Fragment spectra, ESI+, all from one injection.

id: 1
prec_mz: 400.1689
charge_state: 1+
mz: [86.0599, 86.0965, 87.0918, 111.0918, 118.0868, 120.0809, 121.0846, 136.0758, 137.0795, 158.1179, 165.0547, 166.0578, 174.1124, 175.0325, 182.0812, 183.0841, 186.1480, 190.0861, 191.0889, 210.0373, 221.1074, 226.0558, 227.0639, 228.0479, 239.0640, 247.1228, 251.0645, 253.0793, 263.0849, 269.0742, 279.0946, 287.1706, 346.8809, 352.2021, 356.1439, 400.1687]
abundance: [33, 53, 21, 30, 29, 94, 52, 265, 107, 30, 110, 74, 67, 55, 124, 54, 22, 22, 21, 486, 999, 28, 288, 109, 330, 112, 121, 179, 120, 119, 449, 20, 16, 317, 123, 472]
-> Likely formula C21H25N3O3S ([M+H]+, ion C21H26N3O3S+). Class: Benzothiazepines. RT 2.9 min.
Structure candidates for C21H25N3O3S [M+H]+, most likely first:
- [O-][N+]1(CCOCCO)CCN(C2=Nc3ccccc3Sc3ccccc32)CC1: 44%
- Quetiapine Sulfoxide, [O-][S+]1c2ccccc2N=C(N2CCN(CCOCCO)CC2)c2ccccc21: 37%
- not listed: 19%
Annotated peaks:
- 86.0965 = C5H12N+
- 120.0809 = C8H10N+
- 136.0758 = C8H10NO+
- 165.0547 = C9H9O3+
- 174.1124 = C8H16NO3+
- 175.0325 = C9H7N2S+
- 182.0812 = C9H12NO3+
- 210.0373 = C13H8NS+
- 221.1074 = C15H13N2+
- 227.0639 = C13H11N2S+
- 228.0479 = C13H10NOS+
- 239.0640 = C14H11N2S+
- 247.1228 = C17H15N2+
- 251.0645 = C15H11N2S+
- 253.0793 = C15H13N2S+
- 263.0849 = C13H15N2O2S+
- 269.0742 = C15H13N2OS+
- 279.0946 = C17H15N2S+
- 352.2021 = C21H26N3O2+ loss of OS
- 400.1687 = C21H26N3O3S+ (precursor)

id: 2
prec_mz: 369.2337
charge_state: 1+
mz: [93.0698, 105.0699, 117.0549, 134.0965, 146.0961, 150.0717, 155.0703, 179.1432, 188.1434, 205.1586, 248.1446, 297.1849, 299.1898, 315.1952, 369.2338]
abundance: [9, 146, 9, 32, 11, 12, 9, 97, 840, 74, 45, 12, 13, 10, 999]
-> Likely formula C23H29FN2O ([M+H]+, ion C23H30FN2O+). RT 3.2 min.
Annotated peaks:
- 105.0699 = C8H9+
- 179.1432 = C12H19O+
- 188.1434 = C13H18N+
- 205.1586 = C14H21O+
- 369.2338 = C23H30FN2O+ (precursor)

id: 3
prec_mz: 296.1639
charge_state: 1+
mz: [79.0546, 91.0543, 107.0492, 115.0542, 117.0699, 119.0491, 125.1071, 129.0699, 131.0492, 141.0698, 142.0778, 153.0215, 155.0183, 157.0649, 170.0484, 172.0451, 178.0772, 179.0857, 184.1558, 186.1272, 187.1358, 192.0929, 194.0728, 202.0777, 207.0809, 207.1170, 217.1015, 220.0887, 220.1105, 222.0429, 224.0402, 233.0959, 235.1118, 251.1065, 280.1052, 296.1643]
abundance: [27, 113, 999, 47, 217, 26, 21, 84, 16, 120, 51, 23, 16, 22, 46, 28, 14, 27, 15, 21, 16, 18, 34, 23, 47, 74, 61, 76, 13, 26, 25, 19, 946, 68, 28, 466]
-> Composition C19H22NO2+; not identified further. Class: Benzoxepines. RT 3.2 min.
Annotated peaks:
- 91.0543 = C7H7+
- 107.0492 = C7H7O+
- 115.0542 = C9H7+
- 117.0699 = C9H9+
- 129.0699 = C10H9+
- 141.0698 = C11H9+
- 207.0809 = C15H11O+ loss of C4H11NO
- 207.1170 = C16H15+ loss of C3H7NO2
- 217.1015 = C17H13+ loss of C2H9NO2
- 235.1118 = C17H15O+ loss of C2H7NO
- 251.1065 = C17H15O2+ loss of C2H7N
- 296.1643 = C19H22NO2+ (precursor)

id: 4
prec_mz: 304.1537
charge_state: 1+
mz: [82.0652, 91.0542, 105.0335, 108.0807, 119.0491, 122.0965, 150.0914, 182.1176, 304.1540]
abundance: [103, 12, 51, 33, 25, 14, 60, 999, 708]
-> Neutral formula C17H21NO4 ([M+H]+); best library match Cocaine, SMILES COC(=O)C1C(OC(=O)c2ccccc2)CC2CCC1N2C. (Benzenoids > Benzene and substituted derivatives). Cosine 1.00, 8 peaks. RT 2.4 min.
Annotated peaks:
- 82.0652 = C5H8N+
- 91.0542 = C7H7+
- 105.0335 = C7H5O+ benzoyl
- 108.0807 = C7H10N+
- 119.0491 = C8H7O+
- 122.0965 = C8H12N+
- 150.0914 = C9H12NO+
- 182.1176 = C10H16NO2+ (piece *C1CC2CCC(C1C(=O)OC)N2C)
- 304.1540 = C17H22NO4+ (precursor)

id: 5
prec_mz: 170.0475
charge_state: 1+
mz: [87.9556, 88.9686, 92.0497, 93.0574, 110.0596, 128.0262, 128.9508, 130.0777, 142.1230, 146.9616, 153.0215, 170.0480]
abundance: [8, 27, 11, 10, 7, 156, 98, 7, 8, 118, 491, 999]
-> Likely formula C7H8ClN3 ([M+H]+, ion C7H9ClN3+). Class: Benzene and substituted derivatives. RT 3.1 min.
Structure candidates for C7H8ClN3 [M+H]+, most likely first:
- 4-chlorophenylguanidine, N=C(N)Nc1ccc(Cl)cc1: 39%
- 2-(2-chlorophenyl)guanidine, NC(N)=Nc1ccccc1Cl: 13%
- not listed: 48%
Annotated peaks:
- 128.0262 = C6H7ClN+ loss of CH2N2
- 153.0215 = C7H6ClN2+ loss of NH3
- 170.0480 = C7H9ClN3+ (precursor)

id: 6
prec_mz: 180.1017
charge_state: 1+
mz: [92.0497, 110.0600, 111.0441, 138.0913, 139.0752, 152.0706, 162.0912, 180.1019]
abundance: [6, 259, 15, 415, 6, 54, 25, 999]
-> Putatively phenacetin (C10H13NO2, [M+H]+): CCOc1ccc(NC(C)=O)cc1 Could also be propham (CC(C)OC(=O)Nc1ccccc1). Belongs to Benzene and substituted derivatives. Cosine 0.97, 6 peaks. RT 2.6 min.
Annotated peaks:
- 110.0600 = C6H8NO+ loss of C4H6O
- 138.0913 = C8H12NO+ loss of C2H2O
- 152.0706 = C8H10NO2+ loss of C2H4
- 162.0912 = C10H12NO+ loss of H2O
- 180.1019 = C10H14NO2+ (precursor)

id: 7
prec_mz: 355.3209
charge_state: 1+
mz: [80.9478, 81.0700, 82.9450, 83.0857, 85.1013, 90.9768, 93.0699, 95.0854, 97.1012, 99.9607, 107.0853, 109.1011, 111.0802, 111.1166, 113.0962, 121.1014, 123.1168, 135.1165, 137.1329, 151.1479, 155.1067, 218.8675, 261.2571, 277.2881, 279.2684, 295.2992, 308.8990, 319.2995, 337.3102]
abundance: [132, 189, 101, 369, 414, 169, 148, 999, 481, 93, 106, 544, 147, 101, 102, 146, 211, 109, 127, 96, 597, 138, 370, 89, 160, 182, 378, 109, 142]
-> Composition C22H43O3+; not identified further. RT 6.9 min.
Annotated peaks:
- 81.0700 = C6H9+
- 83.0857 = C6H11+
- 85.1013 = C6H13+
- 93.0699 = C7H9+
- 95.0854 = C7H11+
- 97.1012 = C7H13+
- 107.0853 = C8H11+
- 109.1011 = C8H13+
- 111.0802 = C7H11O+
- 111.1166 = C8H15+
- 113.0962 = C7H13O+
- 121.1014 = C9H13+
- 123.1168 = C9H15+
- 135.1165 = C10H15+
- 137.1329 = C10H17+
- 151.1479 = C11H19+
- 155.1067 = C9H15O2+
- 261.2571 = C19H33+ loss of C3H10O3
- 277.2881 = C20H37+ loss of C2H6O3
- 279.2684 = C19H35O+ loss of C3H8O2
- 295.2992 = C20H39O+ loss of C2H4O2
- 319.2995 = C22H39O+ loss of 2 H2O
- 337.3102 = C22H41O2+ loss of H2O

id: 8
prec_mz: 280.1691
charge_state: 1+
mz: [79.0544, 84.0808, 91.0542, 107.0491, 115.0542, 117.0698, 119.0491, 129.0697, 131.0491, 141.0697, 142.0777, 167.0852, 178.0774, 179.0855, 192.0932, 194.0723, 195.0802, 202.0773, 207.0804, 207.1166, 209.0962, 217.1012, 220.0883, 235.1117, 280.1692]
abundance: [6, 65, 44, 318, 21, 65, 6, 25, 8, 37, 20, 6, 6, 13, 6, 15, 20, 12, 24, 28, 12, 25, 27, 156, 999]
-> [M+H]+, C19H21NO, CN(C)CCC=C1c2ccccc2COc2ccccc21, Doxepin [level 2]. Class: Organoheterocyclic compounds / Benzoxepines. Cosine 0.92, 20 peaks. RT 3.1 min.
Annotated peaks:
- 84.0808 = C5H10N+
- 91.0542 = C7H7+ benzyl/tropylium
- 107.0491 = C7H7O+
- 115.0542 = C9H7+
- 117.0698 = C9H9+
- 119.0491 = C8H7O+
- 129.0697 = C10H9+
- 131.0491 = C9H7O+
- 141.0697 = C11H9+
- 179.0855 = C14H11+
- 195.0802 = C14H11O+ loss of C5H11N
- 207.0804 = C15H11O+ (piece *C=C1c2ccccc2COc2ccccc21)
- 207.1166 = C16H15+ loss of C3H7NO
- 209.0962 = C15H13O+ (piece *C=C1c2ccccc2COc2ccccc21)
- 217.1012 = C17H13+ loss of C2H9NO
- 235.1117 = C17H15O+ loss of C2H7N
- 280.1692 = C19H22NO+ (precursor)

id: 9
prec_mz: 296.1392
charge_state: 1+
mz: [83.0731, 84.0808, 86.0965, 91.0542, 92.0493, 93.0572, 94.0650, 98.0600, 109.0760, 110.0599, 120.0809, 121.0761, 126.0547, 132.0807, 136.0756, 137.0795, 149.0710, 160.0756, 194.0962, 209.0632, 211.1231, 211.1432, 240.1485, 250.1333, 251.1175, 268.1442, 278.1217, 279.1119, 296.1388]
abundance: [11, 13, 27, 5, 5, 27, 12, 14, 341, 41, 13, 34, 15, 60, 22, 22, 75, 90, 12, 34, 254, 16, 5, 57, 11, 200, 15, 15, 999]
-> Likely formula C17H17N3O2 ([M+H]+, ion C17H18N3O2+). Class: Carboxylic acids and derivatives. RT 1.9 min.
Structure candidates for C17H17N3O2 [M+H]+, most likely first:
- O=C1NCC(=O)N(Cc2ccccn2)C1Cc1ccccc1 (in silico): 11%
- not listed: 89%
Annotated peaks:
- 86.0965 = C5H12N+
- 98.0600 = C5H8NO+
- 109.0760 = C6H9N2+
- 110.0599 = C6H8NO+
- 121.0761 = C7H9N2+
- 126.0547 = C6H8NO2+
- 132.0807 = C9H10N+
- 136.0756 = C8H10NO+
- 149.0710 = C8H9N2O+
- 160.0756 = C10H10NO+
- 211.1231 = C14H15N2+ loss of C3H3NO2
- 250.1333 = C16H16N3+ loss of CH2O2
- 268.1442 = C16H18N3O+ loss of CO
- 279.1119 = C17H15N2O2+ loss of NH3
- 296.1388 = C17H18N3O2+ (precursor)

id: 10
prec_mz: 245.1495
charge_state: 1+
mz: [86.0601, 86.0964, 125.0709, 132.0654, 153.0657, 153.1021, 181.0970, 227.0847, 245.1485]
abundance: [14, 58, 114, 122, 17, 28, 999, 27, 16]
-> Likely formula C11H20N2O4 ([M+H]+, ion C11H21N2O4+). Class: Carboxylic acids and derivatives. RT 0.5 min.
Structure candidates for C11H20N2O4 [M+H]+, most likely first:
- CC(C)CC(N)C(=O)N1CC(O)CC1C(=O)O: 10%
- isoleucyl-hydroxyproline, CCC(C)C(N)C(=O)N1CC(O)CC1C(=O)O: 7%
- not listed: 83%
Annotated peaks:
- 86.0964 = C5H12N+
- 125.0709 = C6H9N2O+
- 132.0654 = C5H10NO3+
- 181.0970 = C9H13N2O2+ loss of C2H8O2
- 245.1485 = C11H21N2O4+ (precursor)

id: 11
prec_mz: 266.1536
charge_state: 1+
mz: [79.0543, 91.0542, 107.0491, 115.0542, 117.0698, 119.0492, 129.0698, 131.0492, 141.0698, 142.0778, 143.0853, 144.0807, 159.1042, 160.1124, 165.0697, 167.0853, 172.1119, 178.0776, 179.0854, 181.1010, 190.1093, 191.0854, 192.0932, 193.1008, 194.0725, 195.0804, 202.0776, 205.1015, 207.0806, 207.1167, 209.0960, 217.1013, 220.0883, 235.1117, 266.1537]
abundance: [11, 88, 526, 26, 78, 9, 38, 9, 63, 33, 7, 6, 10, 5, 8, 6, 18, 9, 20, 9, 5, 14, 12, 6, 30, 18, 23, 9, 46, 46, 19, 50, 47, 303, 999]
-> Composition C18H20NO+; not identified further. RT 3.0 min.
Annotated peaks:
- 91.0542 = C7H7+
- 107.0491 = C7H7O+
- 115.0542 = C9H7+
- 117.0698 = C9H9+
- 129.0698 = C10H9+
- 141.0698 = C11H9+
- 207.0806 = C15H11O+ loss of C3H9N
- 207.1167 = C16H15+ loss of C2H5NO
- 217.1013 = C17H13+ loss of CH7NO
- 235.1117 = C17H15O+ loss of CH5N
- 266.1537 = C18H20NO+ (precursor)

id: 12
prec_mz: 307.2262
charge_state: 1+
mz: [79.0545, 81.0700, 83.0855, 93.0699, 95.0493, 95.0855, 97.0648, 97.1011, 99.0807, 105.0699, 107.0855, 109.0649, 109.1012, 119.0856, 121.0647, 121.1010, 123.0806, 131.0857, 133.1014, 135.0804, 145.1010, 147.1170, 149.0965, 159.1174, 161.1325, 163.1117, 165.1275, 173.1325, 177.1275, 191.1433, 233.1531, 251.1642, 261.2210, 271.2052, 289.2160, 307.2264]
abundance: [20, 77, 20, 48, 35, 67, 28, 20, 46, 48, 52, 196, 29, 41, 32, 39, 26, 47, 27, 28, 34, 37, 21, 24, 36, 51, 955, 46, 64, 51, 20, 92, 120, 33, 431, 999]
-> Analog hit: FA 18:3;O | [M+H-H2O]+ | delta +30.0106 | +CH2O. Ion formula C19H31O3+. Treat the relationship as a lead only. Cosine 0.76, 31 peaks. RT 5.0 min.
Annotated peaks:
- 79.0545 = C6H7+
- 81.0700 = C6H9+
- 83.0855 = C6H11+
- 93.0699 = C7H9+
- 95.0855 = C7H11+
- 97.1011 = C7H13+
- 105.0699 = C8H9+
- 107.0855 = C8H11+
- 109.0649 = C7H9O+
- 109.1012 = C8H13+
- 119.0856 = C9H11+
- 121.0647 = C8H9O+
- 121.1010 = C9H13+
- 123.0806 = C8H11O+
- 131.0857 = C10H11+
- 133.1014 = C10H13+
- 135.0804 = C9H11O+
- 145.1010 = C11H13+
- 147.1170 = C11H15+
- 149.0965 = C10H13O+
- 159.1174 = C12H15+
- 161.1325 = C12H17+
- 163.1117 = C11H15O+
- 165.1275 = C11H17O+
- 173.1325 = C13H17+
- 177.1275 = C12H17O+
- 191.1433 = C13H19O+
- 233.1531 = C15H21O2+ loss of C4H10O
- 251.1642 = C15H23O3+ loss of C4H8
- 261.2210 = C18H29O+ loss of CH2O2
- 271.2052 = C19H27O+ loss of 2 H2O
- 289.2160 = C19H29O2+ loss of H2O
- 307.2264 = C19H31O3+ (precursor)

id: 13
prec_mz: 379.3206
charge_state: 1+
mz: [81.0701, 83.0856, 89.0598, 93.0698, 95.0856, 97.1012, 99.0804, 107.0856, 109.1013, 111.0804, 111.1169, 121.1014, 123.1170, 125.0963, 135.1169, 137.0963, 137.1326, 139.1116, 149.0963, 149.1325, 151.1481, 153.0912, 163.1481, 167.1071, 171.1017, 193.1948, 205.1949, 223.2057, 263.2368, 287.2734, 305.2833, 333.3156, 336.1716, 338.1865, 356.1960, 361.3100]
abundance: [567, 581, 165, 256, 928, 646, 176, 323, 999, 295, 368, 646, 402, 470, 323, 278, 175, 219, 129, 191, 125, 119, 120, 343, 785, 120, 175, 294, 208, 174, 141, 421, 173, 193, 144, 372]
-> Composition C24H43O3+; not identified further. RT 6.7 min.
Annotated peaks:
- 81.0701 = C6H9+
- 83.0856 = C6H11+
- 93.0698 = C7H9+
- 95.0856 = C7H11+
- 97.1012 = C7H13+
- 99.0804 = C6H11O+
- 107.0856 = C8H11+
- 109.1013 = C8H13+
- 111.0804 = C7H11O+
- 111.1169 = C8H15+
- 121.1014 = C9H13+
- 123.1170 = C9H15+
- 125.0963 = C8H13O+
- 135.1169 = C10H15+
- 137.0963 = C9H13O+
- 137.1326 = C10H17+
- 139.1116 = C9H15O+
- 149.0963 = C10H13O+
- 149.1325 = C11H17+
- 151.1481 = C11H19+
- 153.0912 = C9H13O2+
- 163.1481 = C12H19+
- 167.1071 = C10H15O2+
- 171.1017 = C9H15O3+
- 193.1948 = C14H25+
- 205.1949 = C15H25+
- 223.2057 = C15H27O+
- 263.2368 = C18H31O+
- 287.2734 = C21H35+ loss of C3H8O3
- 305.2833 = C21H37O+ loss of C3H6O2
- 333.3156 = C23H41O+ loss of CH2O2
- 361.3100 = C24H41O2+ loss of H2O

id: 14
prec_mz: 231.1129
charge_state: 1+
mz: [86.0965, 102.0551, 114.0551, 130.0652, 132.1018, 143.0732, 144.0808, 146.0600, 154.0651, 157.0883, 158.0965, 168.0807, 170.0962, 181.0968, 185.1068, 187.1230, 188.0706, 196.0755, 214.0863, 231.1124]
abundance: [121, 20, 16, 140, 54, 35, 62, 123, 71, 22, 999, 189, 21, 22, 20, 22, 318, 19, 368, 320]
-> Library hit: Tetrahydroharman-3-carboxylic acid; C13H14N2O2; [M+H]+; CC1NC(C(=O)O)Cc2c1[nH]c1ccccc21. (Alkaloids and derivatives > Harmala alkaloids). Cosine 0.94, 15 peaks. RT 1.6 min.
Annotated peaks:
- 102.0551 = C4H8NO2+
- 130.0652 = C9H8N+ indolylmethyl (quinolinium)
- 144.0808 = C10H10N+ loss of C3H5NO2
- 146.0600 = C9H8NO+ loss of C4H7NO
- 154.0651 = C11H8N+ loss of C2H7NO2
- 158.0965 = C11H12N+ loss of C2H3NO2
- 168.0807 = C12H10N+ loss of CH5NO2
- 170.0962 = C12H12N+ loss of CH3NO2
- 185.1068 = C12H13N2+ loss of CH2O2
- 187.1230 = C12H15N2+ loss of CO2
- 188.0706 = C11H10NO2+ loss of C2H5N
- 196.0755 = C13H10NO+ loss of H2O + NH3
- 214.0863 = C13H12NO2+ loss of NH3
- 231.1124 = C13H15N2O2+ (precursor)

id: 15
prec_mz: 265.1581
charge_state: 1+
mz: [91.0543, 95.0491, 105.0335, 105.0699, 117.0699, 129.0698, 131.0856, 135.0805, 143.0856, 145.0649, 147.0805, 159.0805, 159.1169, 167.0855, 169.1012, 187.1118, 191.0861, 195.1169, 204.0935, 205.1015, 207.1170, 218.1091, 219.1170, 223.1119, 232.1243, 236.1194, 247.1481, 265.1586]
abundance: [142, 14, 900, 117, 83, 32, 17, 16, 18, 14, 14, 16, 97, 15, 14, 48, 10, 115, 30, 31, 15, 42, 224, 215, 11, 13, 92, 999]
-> Composition C19H21O+; not identified further. RT 3.5 min.
Annotated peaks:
- 91.0543 = C7H7+
- 105.0335 = C7H5O+
- 105.0699 = C8H9+
- 117.0699 = C9H9+
- 159.1169 = C12H15+
- 187.1118 = C13H15O+ loss of C6H6
- 195.1169 = C15H15+ loss of C4H6O
- 219.1170 = C17H15+ loss of C2H6O
- 223.1119 = C16H15O+ loss of C3H6
- 247.1481 = C19H19+ loss of H2O
- 265.1586 = C19H21O+ (precursor)

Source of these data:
Source: Homo sapiens
MS platform: Q Exactive
Sample: clinical group: no disease reported; material: tooth powder; method: C18 reverse phase, ESI positive, Q Exactive; extract: methanol-water (1:1)
Title: phase2 1000 teeth
MassIVE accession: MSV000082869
